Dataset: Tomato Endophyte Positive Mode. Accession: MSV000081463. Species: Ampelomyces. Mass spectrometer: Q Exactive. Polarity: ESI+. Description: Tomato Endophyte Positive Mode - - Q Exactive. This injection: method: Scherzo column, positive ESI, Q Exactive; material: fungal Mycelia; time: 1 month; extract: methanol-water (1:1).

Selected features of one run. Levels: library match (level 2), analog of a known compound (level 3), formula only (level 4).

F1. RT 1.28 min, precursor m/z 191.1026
(70.0292,6) = C3H4NO+
(70.0655,100) = C4H8N+
(72.0447,4) = C3H6NO+
(84.0446,73) = C4H6NO+
(85.0762,9) = C4H9N2+
(86.0602,44) = C4H8NO+
(114.0551,21) = C5H8NO2+ (C2H7NO2 lost)
(116.0707,48) = C5H10NO2+ (C2H5NO2 lost)
(127.0867,21) = C6H11N2O+ (CH2O2 + H2O lost)
(128.0707,61) = C6H10NO2+ (CH5NO2 lost)
(130.0500,18) = C5H8NO3+ (C2H7NO lost)
(131.0816,29) = C5H11N2O2+ (C2H4O2 lost)
(132.0656,4) = C5H10NO3+ (C2H5NO lost)
(145.0970,6) = C6H13N2O2+ (CH2O2 lost)
(173.0923,10) = C7H13N2O3+ (H2O lost)
(174.0763,44) = C7H12NO4+ (NH3 lost)
(191.1027,14) = C7H15N2O4+ (precursor)
Annotation: C7H15N2O4+; most likely C7H14N2O4 as [M+H]+. No structure assigned. Estimated probability 0.96.
Structure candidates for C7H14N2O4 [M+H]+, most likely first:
  CC(=O)N(O)CCCC(N)C(=O)O, p=0.06
  5-amino-2-(carboxymethylamino)pentanoic acid, NCCCC(NCC(=O)O)C(=O)O, p=0.05
  something else, p=0.89

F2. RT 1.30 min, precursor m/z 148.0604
(84.0445,100) = C4H6NO+ (CH2O2 + H2O lost)
(102.0550,27) = C4H8NO2+ (CH2O2 lost)
(130.0499,17) = C5H8NO3+ (H2O lost)
Annotation: C5H9NO4, seen as [M+H]+; assigned to glutamic acid, NC(CCC(=O)O)C(=O)O. Estimated probability 0.93.
Structure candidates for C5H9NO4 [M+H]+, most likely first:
  glutamic acid, NC(CCC(=O)O)C(=O)O, p=0.93
  something else, p=0.07

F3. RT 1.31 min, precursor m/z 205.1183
(72.0811,8) = C4H10N+
(74.0603,6) = C3H8NO+
(76.0760,100) = C3H10NO+
(84.0446,83) = C4H6NO+
(85.0285,13) = C4H5O2+
(85.0479,6)
(86.0320,8)
(118.0864,8) = C5H12NO2+ (C3H5NO2 lost)
(127.0584,9)
(130.0501,20) = C5H8NO3+ (C3H9NO lost)
(139.0587,25)
(141.1022,9) = C7H13N2O+ (CH2O2 + H2O lost)
(142.0864,46) = C7H12NO2+ (CH5NO2 lost)
(159.1133,6) = C7H15N2O2+ (CH2O2 lost)
(170.0813,21) = C8H12NO3+ (H2O + NH3 lost)
(187.1079,23) = C8H15N2O3+ (H2O lost)
(188.0919,50) = C8H14NO4+ (NH3 lost)
(205.1176,15) = C8H17N2O4+ (precursor)
Annotation: C8H17N2O4+; most likely C8H16N2O4 as [M+H]+. No structure assigned. Estimated probability 0.95.

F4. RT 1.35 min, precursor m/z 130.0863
(84.0445,100) = C4H6NO+ (C2H6O lost)
(84.0809,27) = C5H10N+ (CH2O2 lost)
(130.0863,8) = C6H12NO2+ (precursor)
Annotation: C6H12NO2+; most likely C6H11NO2 as [M+H]+. No structure assigned. Estimated probability 0.94.
Structure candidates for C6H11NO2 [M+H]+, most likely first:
  Pipecolic acid, O=C(O)C1CCCCN1, p=0.13
  something else, p=0.87

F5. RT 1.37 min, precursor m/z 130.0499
(84.0445,100) = C4H6NO+ (CH2O2 lost)
(84.0809,18)
(130.0499,11) = C5H8NO3+ (precursor)
Annotation: Ion formula C5H8NO3+; adduct and structure open. Class: Carboxylic acids and derivatives. Possibly formed in the source. Estimated probability 1.00.

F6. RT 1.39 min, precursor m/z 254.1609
(70.0654,7) = C4H8N+
(98.0601,7) = C5H8NO+
(125.0710,9) = C6H9N2O+
(167.1180,18) = C9H15N2O+ (C2H5N3O lost)
(194.1289,17) = C10H16N3O+ (CH4N2O lost)
(195.1129,100) = C10H15N2O2+ (CH5N3 lost)
(237.1348,5) = C11H17N4O2+ (NH3 lost)
(254.1611,80) = C11H20N5O2+ (precursor)
Annotation: Ion formula C11H20N5O2+; adduct and structure open. Estimated probability 1.00.

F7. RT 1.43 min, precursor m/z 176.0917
(84.0445,20) = C4H6NO+ (C3H8O3 lost)
(84.0808,4) = C5H10N+ (C2H4O4 lost)
(85.0284,5) = C4H5O2+ (C3H9NO2 lost)
(112.0756,100) = C6H10NO+ (CH2O2 + H2O lost)
(130.0862,61) = C6H12NO2+ (CH2O2 lost)
(158.0812,20) = C7H12NO3+ (H2O lost)
(176.0917,22) = C7H14NO4+ (precursor)
Annotation: Level 2: C7H13NO4 | [M+H]+ | C(=O)(O)C(CCC(=O)O)NCC

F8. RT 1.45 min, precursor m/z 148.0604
(84.0445,100) = C4H6NO+ (CH2O2 + H2O lost)
(102.0550,24) = C4H8NO2+ (CH2O2 lost)
(130.0500,18) = C5H8NO3+ (H2O lost)
Annotation: Ion formula C5H10NO4+; adduct and structure open. Class: Carboxylic acids and derivatives. Estimated probability 1.00.

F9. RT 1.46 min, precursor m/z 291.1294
(70.0654,42) = C4H8N+
(71.0495,5) = C4H7O+
(88.0394,5) = C3H6NO2+
(112.0870,10) = C5H10N3+
(113.0711,4) = C5H9N2O+
(115.0867,12) = C5H11N2O+
(116.0707,22) = C5H10NO2+
(134.0448,5) = C4H8NO4+
(158.0926,11) = C6H12N3O2+
(159.0276,5) = C4H5N3O4+•
(175.1191,45) = C6H15N4O2+
(186.0765,5) = C8H12NO4+
(210.0877,5) = C9H12N3O3+ (CH7NO3 lost)
(213.0874,5) = C9H13N2O4+ (CH6N2O2 lost)
(232.0818,11) = C9H14NO6+ (CH5N3 lost)
(245.1243,5) = C9H17N4O4+ (CH2O2 lost)
(256.0924,4) = C10H14N3O5+ (H2O + NH3 lost)
(291.1295,100) = C10H19N4O6+ (precursor)
Annotation: C10H19N4O6+; most likely C10H18N4O6 as [M+H]+. No structure assigned. Estimated probability 0.99.
Structure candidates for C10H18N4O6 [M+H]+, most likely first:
  N=C(N)NCCCC(NC(=O)CC(O)C(=O)O)C(=O)O, p=0.12
  Argininosuccinic acid, N=C(NCCCC(N)C(=O)O)NC(CC(=O)O)C(=O)O, p=0.06
  something else, p=0.82

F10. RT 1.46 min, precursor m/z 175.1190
(70.0655,100) = C4H8N+
(72.0811,7) = C4H10N+
(84.0445,22) = C4H6NO+ (C2H9N3O lost)
(84.0809,7) = C5H10N+ (CH5N3O2 lost)
(85.0285,5) = C4H5O2+ (C2H10N4 lost)
(112.0757,93)
(116.0706,45) = C5H10NO2+ (CH5N3 lost)
(130.0863,60)
(130.0973,19) = C5H12N3O+ (CH3NO lost)
(148.1121,4)
(158.0812,20)
(158.0928,13) = C6H12N3O2+ (NH3 lost)
(175.1191,44) = C6H15N4O2+ (precursor)
Annotation: Ion formula C6H15N4O2+; adduct and structure open. Estimated probability 1.00.

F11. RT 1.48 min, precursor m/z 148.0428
(84.0446,100) = C4H6NO+ (CH4OS lost)
(102.0550,26) = C4H8NO2+ (CH2S lost)
(130.0500,18)
Annotation: Ion formula C5H10NO2S+; adduct and structure open. Class: Carboxylic acids and derivatives. Estimated probability 1.00.

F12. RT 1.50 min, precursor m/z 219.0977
(84.0445,66) = C4H6NO+
(86.0965,5) = C5H12N+
(88.0394,59) = C3H6NO2+
(90.0550,21) = C3H8NO2+
(100.0393,4) = C4H6NO2+
(102.0550,55) = C4H8NO2+
(130.0499,100) = C5H8NO3+ (C3H7NO2 lost)
(159.0766,7) = C6H11N2O3+ (C2H4O2 lost)
(177.0871,5) = C6H13N2O4+ (C2H2O lost)
(202.0709,12) = C8H12NO5+ (NH3 lost)
(219.0978,22) = C8H15N2O5+ (precursor)
Annotation: C8H15N2O5+; most likely C8H14N2O5 as [M+H]+. No structure assigned. Estimated probability 0.99.
Structure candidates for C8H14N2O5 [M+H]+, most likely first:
  CC(=O)NC(CNC(C)C(=O)O)C(=O)O (in silico), p=0.08
  Alanine glutamate, CC(N)C(=O)NC(CCC(=O)O)C(=O)O, p=0.06
  CC(=O)NC(COC(=O)C(C)N)C(=O)O (in silico), p=0.04
  something else, p=0.82

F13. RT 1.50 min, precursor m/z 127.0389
(71.0494,11) = C4H7O+ (C2O2 lost)
(81.0337,29) = C5H5O+ (CH2O2 lost)
(83.0127,2) = C4H3O2+ (C2H4O lost)
(83.0493,3)
(84.0808,3)
(85.0284,2) = C4H5O2+ (C2H2O lost)
(97.0284,2)
(99.0441,18) = C5H7O2+ (CO lost)
(109.0285,43) = C6H5O2+ (H2O lost)
(127.0391,100) = C6H7O3+ (precursor)
Annotation: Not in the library, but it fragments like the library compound (Cc1cc(O)c(C)o1) offset by +13.9793 = +O -H2. That gives C6H6O3 ([M+H]+). The formula is firmer than the structure.

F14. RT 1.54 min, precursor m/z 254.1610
(70.0654,5) = C4H8N+
(98.0601,7) = C5H8NO+
(125.0710,9) = C6H9N2O+
(167.1180,18) = C9H15N2O+ (C2H5N3O lost)
(194.1289,18) = C10H16N3O+ (CH4N2O lost)
(195.1129,100) = C10H15N2O2+ (CH5N3 lost)
(237.1348,5) = C11H17N4O2+ (NH3 lost)
(254.1611,80) = C11H20N5O2+ (precursor)
Annotation: Ion formula C11H20N5O2+; adduct and structure open. Class: Carboxylic acids and derivatives. Estimated probability 1.00.

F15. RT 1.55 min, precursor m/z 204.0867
(84.0445,39) = C4H6NO+
(85.0285,9) = C4H5O2+
(96.0444,15) = C5H6NO+
(97.0285,5) = C5H5O2+
(98.0601,9) = C5H8NO+
(109.0285,6) = C6H5O2+ (C2H9NO3 lost)
(126.0550,47) = C6H8NO2+ (C2H6O3 lost)
(138.0550,100) = C7H8NO2+ (CH6O3 lost)
(144.0656,27) = C6H10NO3+ (C2H4O2 lost)
(168.0656,9) = C8H10NO3+ (2 H2O lost)
(204.0866,5) = C8H14NO5+ (precursor)
Annotation: Ion formula C8H14NO5+; adduct and structure open. Estimated probability 1.00.

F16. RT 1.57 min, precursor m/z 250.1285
(72.9374,4)
(81.0336,6) = C5H5O+
(84.0446,48) = C4H6NO+
(88.0217,4)
(90.9477,4)
(96.0444,11) = C5H6NO+
(97.0285,4) = C5H5O2+
(98.0601,9) = C5H8NO+
(126.0550,68) = C6H8NO2+
(130.0499,4) = C5H8NO3+
(134.0270,6)
(138.0550,100) = C7H8NO2+
(144.0656,22) = C6H10NO3+
(168.0656,19) = C8H10NO3+ (C2H10O3 lost)
(186.0761,11) = C8H12NO4+ (C2H8O2 lost)
(186.1126,7) = C9H16NO3+ (CH2O2 + H2O lost)
(204.0867,21) = C8H14NO5+ (C2H6O lost)
(232.1178,5) = C10H18NO5+ (H2O lost)
Annotation: C10H20NO6+; most likely C10H19NO6 as [M+H]+. No structure assigned. Estimated probability 0.95.

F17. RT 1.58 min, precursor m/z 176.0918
(84.0445,27) = C4H6NO+ (C3H8O3 lost)
(84.0809,5) = C5H10N+ (C2H4O4 lost)
(85.0285,6) = C4H5O2+ (C3H9NO2 lost)
(112.0757,100) = C6H10NO+ (CH2O2 + H2O lost)
(130.0863,65) = C6H12NO2+ (CH2O2 lost)
(158.0813,22) = C7H12NO3+ (H2O lost)
(176.0919,25) = C7H14NO4+ (precursor)
Annotation: Level 2: C7H13NO4 | [M+H]+ | CCNC(CCC(=O)O)C(=O)O

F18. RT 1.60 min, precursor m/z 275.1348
(70.0655,52) = C4H8N+
(71.0495,8)
(95.0604,11) = C5H7N2+
(100.0393,11)
(112.0870,21) = C5H10N3+
(115.0866,10)
(116.0706,18) = C5H10NO2+
(130.0975,6)
(140.0819,10) = C6H10N3O+
(152.0708,9)
(158.0925,10) = C6H12N3O2+
(175.1191,39) = C6H15N4O2+
(197.0922,9) = C9H13N2O3+ (CH6N2O2 lost)
(198.0761,7) = C9H12NO4+ (CH7N3O lost)
(216.0869,9) = C9H14NO5+ (CH5N3 lost)
(222.0875,6) = C10H12N3O3+ (2 H2O + NH3 lost)
(240.0981,10) = C10H14N3O4+ (H2O + NH3 lost)
(275.1349,100) = C10H19N4O5+ (precursor)
Annotation: [M+H]+ of C10H18N4O5. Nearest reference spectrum 5-carbamimidamido-2-(3-carboxypropanoylamino)pentanoic acid, OC(=O)C(CCCNC(=N)N)NC(=O)CCC(=O)O; the fit is partial, so an isomer is as likely.

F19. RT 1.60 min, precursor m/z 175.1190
(70.0290,5) = C3H4NO+
(70.0655,100) = C4H8N+
(72.0811,6) = C4H10N+
(84.0445,21) = C4H6NO+ (C2H9N3O lost)
(84.0809,5) = C5H10N+ (CH5N3O2 lost)
(104.0707,5) = C4H10NO2+ (C2H5N3 lost)
(112.0757,12)
(112.0870,7) = C5H10N3+ (CH5NO2 lost)
(115.0585,4)
(116.0707,45) = C5H10NO2+ (CH5N3 lost)
(129.1022,6)
(130.0500,5)
(130.0866,5)
(130.0976,20) = C5H12N3O+ (CH3NO lost)
(148.1122,5)
(158.0813,20)
(158.0929,12) = C6H12N3O2+ (NH3 lost)
(175.1193,46) = C6H15N4O2+ (precursor)
Annotation: Ion formula C6H15N4O2+; adduct and structure open. Estimated probability 1.00.

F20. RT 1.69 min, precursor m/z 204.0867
(84.0445,38) = C4H6NO+
(85.0285,5)
(96.0444,16) = C5H6NO+
(97.0284,5) = C5H5O2+
(98.0601,10) = C5H8NO+
(109.0284,5) = C6H5O2+ (C2H9NO3 lost)
(126.0550,49) = C6H8NO2+ (C2H6O3 lost)
(138.0550,100) = C7H8NO2+ (CH6O3 lost)
(144.0656,29) = C6H10NO3+ (C2H4O2 lost)
(168.0656,10) = C8H10NO3+ (2 H2O lost)
(186.0760,5) = C8H12NO4+ (H2O lost)
(204.0866,5) = C8H14NO5+ (precursor)
Annotation: N-acetylglucosamine, C8H15NO6, [M+H-H2O]+, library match (level 2). SMILES CC(O)=NC1C(O)OC(CO)C(O)C1O The spectrum does not separate it from N-Acetyl-D-Mannosamine (CC(=O)NC(C=O)C(O)C(O)C(O)CO).
